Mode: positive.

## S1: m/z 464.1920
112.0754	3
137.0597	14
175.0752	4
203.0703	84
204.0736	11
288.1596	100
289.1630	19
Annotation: Likely formula C23H29NO9 ([M+H]+, ion C23H30NO9+). Class: Organooxygen compounds. RT = 4.0 min.
Structure candidates for C23H29NO9 [M+H]+, most likely first: 0.21 COc1cc(C=CC=CC(=O)N2CCCCC2)ccc1OC1OC(C(=O)O)C(O)C(O)C1O (in silico); 0.03 COc1ccc(C=CC=CC(=O)N2CCCCC2)cc1OC1OC(C(=O)O)C(O)C(O)C1O (in silico); 0.76 not listed
Peak formulas, by exact mass: m/z 288.1596 C17H22NO3+; m/z 203.0703 C12H11O3+; m/z 137.0597 C8H9O2+

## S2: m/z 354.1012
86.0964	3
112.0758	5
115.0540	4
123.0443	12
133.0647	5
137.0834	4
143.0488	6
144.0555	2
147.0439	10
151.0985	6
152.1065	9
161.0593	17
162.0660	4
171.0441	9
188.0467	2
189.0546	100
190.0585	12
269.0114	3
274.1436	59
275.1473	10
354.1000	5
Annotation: Likely formula C16H19NO6S ([M+H]+, ion C16H20NO6S+). RT = 4.0 min.
Structure candidates for C16H19NO6S [M+H]+, most likely first: 0.08 O=C(C=CC=Cc1ccc(O)c(OS(=O)(=O)O)c1)N1CCCCC1 (in silico); 0.07 O=C(C=CC=Cc1ccc(OS(=O)(=O)O)c(O)c1)N1CCCCC1 (in silico); 0.85 not listed
Peak formulas, by exact mass: m/z 354.1000 C16H20NO6S+ precursor; m/z 274.1436 C16H20NO3+ loss of SO3; m/z 189.0546 C11H9O3+; m/z 171.0441 C11H7O2+; m/z 161.0593 C10H9O2+; m/z 152.1065 C9H14NO+; m/z 147.0439 C9H7O2+; m/z 143.0488 C10H7O+; m/z 133.0647 C9H9O+; m/z 123.0443 C7H7O2+; m/z 115.0540 C9H7+; m/z 112.0758 C6H10NO+

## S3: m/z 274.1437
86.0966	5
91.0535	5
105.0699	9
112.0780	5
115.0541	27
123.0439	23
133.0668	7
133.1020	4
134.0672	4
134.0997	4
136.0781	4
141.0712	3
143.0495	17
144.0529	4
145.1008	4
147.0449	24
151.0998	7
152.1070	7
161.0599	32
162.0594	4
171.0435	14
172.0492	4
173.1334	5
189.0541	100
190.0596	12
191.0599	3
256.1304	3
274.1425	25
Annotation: Ion formula C16H20NO3+; adduct and structure open. RT = 4.1 min.
Peak formulas, by exact mass: m/z 274.1425 C16H20NO3+ precursor; m/z 189.0541 C11H9O3+ loss of C5H11N; m/z 171.0435 C11H7O2+; m/z 161.0599 C10H9O2+; m/z 152.1070 C9H14NO+; m/z 145.1008 C11H13+; m/z 143.0495 C10H7O+; m/z 123.0439 C7H7O2+; m/z 115.0541 C9H7+; m/z 105.0699 C8H9+; m/z 91.0535 C7H7+; m/z 86.0966 C5H12N+

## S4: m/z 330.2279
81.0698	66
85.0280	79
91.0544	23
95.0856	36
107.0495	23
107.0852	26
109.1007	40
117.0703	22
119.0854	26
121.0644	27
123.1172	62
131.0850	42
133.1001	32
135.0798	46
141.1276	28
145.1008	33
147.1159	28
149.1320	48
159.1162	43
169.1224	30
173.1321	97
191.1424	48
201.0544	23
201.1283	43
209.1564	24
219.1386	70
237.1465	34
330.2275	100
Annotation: Lipid: CAR 10:1;O (C17H31NO5, [M+H]+). RT = 4.1 min.
Peak formulas, by exact mass: m/z 330.2275 C17H32NO5+ precursor; m/z 219.1386 C14H19O2+; m/z 173.1321 C13H17+; m/z 169.1224 C10H17O2+; m/z 159.1162 C12H15+; m/z 149.1320 C11H17+; m/z 147.1159 C11H15+; m/z 145.1008 C11H13+; m/z 141.1276 C9H17O+; m/z 135.0798 C9H11O+; m/z 133.1001 C10H13+; m/z 131.0850 C10H11+; m/z 123.1172 C9H15+; m/z 121.0644 C8H9O+; m/z 119.0854 C9H11+; m/z 117.0703 C9H9+; m/z 109.1007 C8H13+; m/z 107.0852 C8H11+; m/z 107.0495 C7H7O+; m/z 95.0856 C7H11+; m/z 91.0544 C7H7+; m/z 85.0280 C4H5O2+; m/z 81.0698 C6H9+

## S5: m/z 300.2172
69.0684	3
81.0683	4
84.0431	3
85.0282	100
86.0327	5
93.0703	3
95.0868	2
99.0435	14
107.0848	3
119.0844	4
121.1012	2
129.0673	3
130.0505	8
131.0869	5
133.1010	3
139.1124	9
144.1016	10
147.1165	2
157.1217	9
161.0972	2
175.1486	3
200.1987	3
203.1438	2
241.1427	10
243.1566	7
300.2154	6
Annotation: acylcarnitine; CAR 9:1; C16H29NO4; [M+H]+. RT = 4.2 min.
Peak formulas, by exact mass: m/z 300.2154 C16H30NO4+ precursor; m/z 241.1427 C13H21O4+ loss of C3H9N; m/z 157.1217 C9H17O2+; m/z 144.1016 C7H14NO2+; m/z 139.1124 C9H15O+; m/z 130.0505 C5H8NO3+; m/z 99.0435 C5H7O2+; m/z 85.0282 C4H5O2+

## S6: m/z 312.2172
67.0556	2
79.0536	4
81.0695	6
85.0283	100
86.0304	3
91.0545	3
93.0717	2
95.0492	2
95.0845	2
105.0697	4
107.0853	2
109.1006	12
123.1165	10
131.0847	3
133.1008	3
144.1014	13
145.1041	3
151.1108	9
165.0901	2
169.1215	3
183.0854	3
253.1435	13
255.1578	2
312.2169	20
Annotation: Fragments are those of a acylcarnitine. Mass fits CAR 10:2, C17H29NO4, as [M+H]+. RT = 4.3 min.
Peak formulas, by exact mass: m/z 312.2169 C17H30NO4+ precursor; m/z 253.1435 C14H21O4+ loss of C3H9N; m/z 151.1108 C10H15O+; m/z 144.1014 C7H14NO2+; m/z 123.1165 C9H15+; m/z 109.1006 C8H13+; m/z 85.0283 C4H5O2+; m/z 81.0695 C6H9+

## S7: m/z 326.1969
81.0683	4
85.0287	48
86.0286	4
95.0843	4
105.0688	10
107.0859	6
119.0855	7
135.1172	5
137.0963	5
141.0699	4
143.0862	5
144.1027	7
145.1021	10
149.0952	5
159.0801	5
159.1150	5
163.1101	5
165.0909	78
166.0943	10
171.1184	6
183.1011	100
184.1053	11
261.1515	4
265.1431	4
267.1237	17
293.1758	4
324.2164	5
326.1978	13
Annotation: CAR 10:3;O, C17H27NO5, [M+H]+; acylcarnitine by its class-specific fragments. The places of the oxygens and of any double bond are not determined. RT = 4.3 min.
Peak formulas, by exact mass: m/z 326.1978 C17H28NO5+ precursor; m/z 183.1011 C10H15O3+; m/z 165.0909 C10H13O2+; m/z 159.0801 C11H11O+; m/z 149.0952 C10H13O+; m/z 143.0862 C11H11+; m/z 141.0699 C11H9+; m/z 137.0963 C9H13O+; m/z 135.1172 C10H15+; m/z 119.0855 C9H11+; m/z 107.0859 C8H11+; m/z 105.0688 C8H9+; m/z 85.0287 C4H5O2+

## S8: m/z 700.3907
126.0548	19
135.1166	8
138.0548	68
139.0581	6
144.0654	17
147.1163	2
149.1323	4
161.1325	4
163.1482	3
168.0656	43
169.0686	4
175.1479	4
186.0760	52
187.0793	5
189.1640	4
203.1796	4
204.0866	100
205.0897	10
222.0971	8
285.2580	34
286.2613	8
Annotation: Ion formula C35H58NO13+; adduct and structure open. Class: Steroids and steroid derivatives. RT = 4.3 min.
Peak formulas, by exact mass: m/z 285.2580 C21H33+; m/z 222.0971 C8H16NO6+; m/z 204.0866 C8H14NO5+; m/z 189.1640 C14H21+; m/z 186.0760 C8H12NO4+; m/z 168.0656 C8H10NO3+; m/z 144.0654 C6H10NO3+; m/z 138.0548 C7H8NO2+; m/z 135.1166 C10H15+; m/z 126.0548 C6H8NO2+

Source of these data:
Organism: Homo sapiens
Instrument: maXis
Sample: material: urine; treatment: before probiotic supplement; method: C18 RP-UHPLC, positive, Bruker maXis Impact; clinical group: pregnant
Title: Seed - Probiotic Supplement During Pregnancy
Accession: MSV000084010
